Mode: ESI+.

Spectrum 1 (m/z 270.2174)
strong (>30%): 225.1602 [C12H21N2O2+ loss of C2H7N] 270.2175 [C14H28N3O2+ precursor]
medium (5-30%): 98.0602 [C5H8NO+] 126.0914 [C7H12NO+] 140.1072 [C8H14NO+] 168.1023 [C9H14NO2+] 207.1492 [C12H19N2O+ loss of C2H9NO]
-> C14H28N3O2+; most likely C14H27N3O2 as [M+H]+. No structure assigned. (p = 0.90). Retention time: 866 s.

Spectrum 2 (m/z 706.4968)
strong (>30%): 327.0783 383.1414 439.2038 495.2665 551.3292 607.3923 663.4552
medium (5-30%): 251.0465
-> No annotation. Retention time: 869 s.

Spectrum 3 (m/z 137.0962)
strong (>30%): 95.0859 [C7H11+ loss of C2H2O] 137.0964 [C9H13O+ precursor]
medium (5-30%): 81.0700 [C6H9+ loss of C3H4O] 109.1014 [C8H13+ loss of CO] 111.8572 122.0731 [C8H10O+•]
-> C9H13O+; most likely C9H12O as [M+H]+. No structure assigned. (p = 0.95). Retention time: 870 s.
Structure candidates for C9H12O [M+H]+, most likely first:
  Mesitol, Cc1cc(C)c(O)c(C)c1: 26%
  4-Isopropylphenol, CC(C)c1ccc(O)cc1: 5%
  3,4,5-trimethylphenol, Cc1cc(O)cc(C)c1C: 3%
  none of these: 66%

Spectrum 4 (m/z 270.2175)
strong (>30%): 225.1601 [C12H21N2O2+ loss of C2H7N] 270.2177 [C14H28N3O2+ precursor]
medium (5-30%): 126.0915 [C7H12NO+] 140.1069 [C8H14NO+] 168.1022 [C9H14NO2+] 207.1498 [C12H19N2O+ loss of C2H9NO]
weak (<5%): 98.0601 [C5H8NO+]
-> C14H28N3O2+; most likely C14H27N3O2 as [M+H]+. No structure assigned. (p = 0.90). Retention time: 874 s.

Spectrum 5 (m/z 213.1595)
strong (>30%): 168.1021 [C9H14NO2+ loss of C2H7N] 213.1598 [C11H21N2O2+ precursor]
medium (5-30%): 112.0764 [C6H10NO+] 140.0708 [C7H10NO2+ loss of C4H11N]
weak (<5%): 109.1015 [C8H13+]
-> C11H21N2O2+; most likely C11H20N2O2 as [M+H]+. No structure assigned. (p = 0.98). Retention time: 878 s.

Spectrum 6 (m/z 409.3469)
strong (>30%): 81.0701 [C6H9+] 95.0854 [C7H11+] 147.0804 [C10H11O+] 409.3448 [C29H45O+ precursor]
medium (5-30%): 83.0856 [C6H11+] 107.0857 [C8H11+] 109.1012 [C8H13+] 119.0856 [C9H11+] 121.0646 [C8H9O+] 159.0805 [C11H11O+]
-> Best ion formula, uncertain: C29H45O+. (p = 0.74). Retention time: 878 s.

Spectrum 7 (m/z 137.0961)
strong (>30%): 95.0855 [C7H11+ loss of C2H2O] 137.0963 [C9H13O+ precursor]
medium (5-30%): 81.0702 [C6H9+ loss of C3H4O] 109.0652 [C7H9O+ loss of C2H4] 109.1013 [C8H13+ loss of CO] 122.0730 [C8H10O+•]
-> The ion is C9H13O+. (p = 1.00). Retention time: 879 s.

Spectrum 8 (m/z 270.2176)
strong (>30%): 168.1020 [C9H14NO2+] 225.1601 [C12H21N2O2+ loss of C2H7N] 270.2175 [C14H28N3O2+ precursor]
medium (5-30%): 98.0603 [C5H8NO+] 140.1075 [C8H14NO+] 207.1499 [C12H19N2O+ loss of C2H9NO]
weak (<5%): 126.0919 [C7H12NO+]
-> C14H28N3O2+; most likely C14H27N3O2 as [M+H]+. No structure assigned. (p = 0.90). Retention time: 883 s.

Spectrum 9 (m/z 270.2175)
strong (>30%): 225.1602 [C12H21N2O2+ loss of C2H7N] 270.2175 [C14H28N3O2+ precursor]
medium (5-30%): 98.0600 [C5H8NO+] 126.0913 [C7H12NO+] 140.1069 [C8H14NO+] 168.1024 [C9H14NO2+] 207.1495 [C12H19N2O+ loss of C2H9NO]
-> C14H28N3O2+; most likely C14H27N3O2 as [M+H]+. No structure assigned. (p = 0.90). Retention time: 892 s.

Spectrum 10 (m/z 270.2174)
strong (>30%): 225.1602 [C12H21N2O2+ loss of C2H7N] 270.2174 [C14H28N3O2+ precursor]
medium (5-30%): 98.0604 [C5H8NO+] 126.0917 [C7H12NO+] 140.1069 [C8H14NO+] 167.1187 [C9H15N2O+] 168.1023 [C9H14NO2+] 207.1503 [C12H19N2O+ loss of C2H9NO]
-> C14H28N3O2+; most likely C14H27N3O2 as [M+H]+. No structure assigned. (p = 0.90). Retention time: 900 s.

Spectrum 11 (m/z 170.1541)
strong (>30%): 128.1435 [C8H18N+ loss of C2H2O] 170.1542 [C10H20NO+ precursor]
medium (5-30%): 111.1170 [C8H15+ loss of C2H5NO]
-> C10H20NO+; most likely C10H19NO as [M+H]+. No structure assigned. (p = 0.93). Retention time: 905 s.

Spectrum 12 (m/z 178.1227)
strong (>30%): 91.0543 [C7H7+ loss of C4H9NO] 119.0492 [C8H7O+ loss of C3H9N] 178.1225 [C11H16NO+ precursor]
-> The ion is C11H16NO+. (p = 0.99). Retention time: 908 s.

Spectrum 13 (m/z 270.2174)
strong (>30%): 225.1600 [C12H21N2O2+ loss of C2H7N] 270.2176 [C14H28N3O2+ precursor]
medium (5-30%): 98.0601 [C5H8NO+] 140.1072 [C8H14NO+] 168.1018 [C9H14NO2+] 207.1499 [C12H19N2O+ loss of C2H9NO]
weak (<5%): 126.0917 [C7H12NO+]
-> C14H28N3O2+; most likely C14H27N3O2 as [M+H]+. No structure assigned. (p = 0.90). Retention time: 909 s.

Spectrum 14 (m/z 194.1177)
strong (>30%): 135.0443 [C8H7O2+ loss of C3H9N] 194.1177 [C11H16NO2+ precursor]
medium (5-30%): 107.0491 [C7H7O+ loss of C4H9NO]
-> The ion is C11H16NO2+. (p = 0.99). Retention time: 915 s.

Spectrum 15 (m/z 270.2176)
strong (>30%): 225.1602 [C12H21N2O2+ loss of C2H7N] 270.2173 [C14H28N3O2+ precursor]
medium (5-30%): 98.0603 [C5H8NO+] 140.1070 [C8H14NO+] 167.1184 [C9H15N2O+] 168.1018 [C9H14NO2+] 207.1498 [C12H19N2O+ loss of C2H9NO]
weak (<5%): 126.0912 [C7H12NO+]
-> C14H28N3O2+; most likely C14H27N3O2 as [M+H]+. No structure assigned. (p = 0.90). Retention time: 918 s.

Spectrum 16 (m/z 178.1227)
strong (>30%): 91.0543 [C7H7+ loss of C4H9NO] 119.0493 [C8H7O+ loss of C3H9N] 178.1228 [C11H16NO+ precursor]
-> The ion is C11H16NO+. (p = 1.00). Retention time: 925 s.
Structure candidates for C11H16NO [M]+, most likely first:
  trimethyl(phenacyl)azanium, C[N+](C)(C)CC(=O)c1ccccc1: 28%
  (2-formylphenyl)methyl-trimethylazanium, C[N+](C)(C)Cc1ccccc1C=O: 18%
  [(E)-2-(4-hydroxyphenyl)ethenyl]-trimethylazanium, C[N+](C)(C)C=Cc1ccc(O)cc1: 13%
  trimethyl-(4-methylbenzoyl)azanium, Cc1ccc(C(=O)[N+](C)(C)C)cc1: 5%
  none of these: 36%

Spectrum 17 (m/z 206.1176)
strong (>30%): 119.0495 [C8H7O+ loss of C4H9NO] 206.1179 [C12H16NO2+ precursor]
medium (5-30%): 91.0544 [C7H7+]
weak (<5%): 118.9857 119.0853 [C9H11+ loss of C3H5NO2]
-> The ion is C12H16NO2+. (p = 0.99). Retention time: 927 s.

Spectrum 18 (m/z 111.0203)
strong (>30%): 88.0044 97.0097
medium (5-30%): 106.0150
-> No annotation. Retention time: 930 s.

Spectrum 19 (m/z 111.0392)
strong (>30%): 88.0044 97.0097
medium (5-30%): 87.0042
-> No confident match or formula. Retention time: 933 s.

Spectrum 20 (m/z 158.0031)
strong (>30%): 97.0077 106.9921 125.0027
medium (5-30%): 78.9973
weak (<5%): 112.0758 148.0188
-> Unassigned. Retention time: 934 s.

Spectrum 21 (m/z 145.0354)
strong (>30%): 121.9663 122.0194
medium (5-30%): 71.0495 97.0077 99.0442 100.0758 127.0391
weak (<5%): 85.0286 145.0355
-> Not annotated. Retention time: 934 s.

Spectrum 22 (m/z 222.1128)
strong (>30%): 91.0544 [C7H7+] 119.0493 [C8H7O+] 135.0442 [C8H7O2+ loss of C4H9NO] 178.1229 [C11H16NO+ loss of CO2] 222.1129 [C12H16NO3+ precursor]
medium (5-30%): 107.0491 [C7H7O+] 118.0414 [C8H6O+•] 163.0391 [C9H7O3+ loss of C3H9N]
-> The ion is C12H16NO3+. (p = 1.00). Retention time: 936 s.

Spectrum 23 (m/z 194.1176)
strong (>30%): 135.0442 [C8H7O2+ loss of C3H9N] 194.1178 [C11H16NO2+ precursor]
medium (5-30%): 87.0442 [C4H7O2+] 107.0492 [C7H7O+ loss of C4H9NO] 108.0446 [C6H6NO+ loss of C5H10O] 136.0763 [C8H10NO+ loss of C3H6O] 148.0758 [C9H10NO+ loss of C2H6O] 166.0867 [C9H12NO2+ loss of C2H4]
weak (<5%): 189.0078
-> The ion is C11H16NO2+. (p = 1.00). Retention time: 937 s.
Structure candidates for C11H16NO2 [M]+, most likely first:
  (4-carboxyphenyl)methyl-trimethylazanium, C[N+](C)(C)Cc1ccc(C(=O)O)cc1: 30%
  none of these: 70%

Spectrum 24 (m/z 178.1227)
strong (>30%): 91.0543 [C7H7+ loss of C4H9NO] 119.0493 [C8H7O+ loss of C3H9N] 178.1228 [C11H16NO+ precursor]
medium (5-30%): 88.0216 150.0551 172.9540
weak (<5%): 95.0490 [C6H7O+ loss of C5H9N] 122.0601 [C7H8NO+ loss of C4H8] 155.9750
-> The ion is C11H16NO+. (p = 1.00). Retention time: 937 s.

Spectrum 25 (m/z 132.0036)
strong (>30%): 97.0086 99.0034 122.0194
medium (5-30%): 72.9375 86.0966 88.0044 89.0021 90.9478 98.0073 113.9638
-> No annotation. Retention time: 938 s.

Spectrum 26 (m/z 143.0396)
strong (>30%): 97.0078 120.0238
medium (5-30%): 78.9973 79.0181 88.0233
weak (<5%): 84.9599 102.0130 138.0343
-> Unknown. Retention time: 938 s.

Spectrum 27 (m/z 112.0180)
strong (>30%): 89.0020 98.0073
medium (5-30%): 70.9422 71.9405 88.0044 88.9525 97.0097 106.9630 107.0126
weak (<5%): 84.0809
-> Unassigned. Retention time: 939 s.

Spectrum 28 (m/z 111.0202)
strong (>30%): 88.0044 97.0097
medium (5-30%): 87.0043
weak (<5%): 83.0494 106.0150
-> Unassigned. Retention time: 940 s.

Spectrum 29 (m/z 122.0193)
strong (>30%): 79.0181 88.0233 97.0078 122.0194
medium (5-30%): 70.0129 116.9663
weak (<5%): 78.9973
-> No confident match or formula. Retention time: 940 s.

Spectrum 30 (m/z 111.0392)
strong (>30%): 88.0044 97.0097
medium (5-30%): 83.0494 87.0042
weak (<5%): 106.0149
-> Unknown. Retention time: 943 s.

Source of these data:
Mass spectrometer: Q Exactive
Study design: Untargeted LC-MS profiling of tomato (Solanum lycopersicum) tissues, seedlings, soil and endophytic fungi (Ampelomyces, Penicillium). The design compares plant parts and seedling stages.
Run type: blank
Method: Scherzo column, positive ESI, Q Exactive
Title: Tomato Endophyte Positive Mode
MassIVE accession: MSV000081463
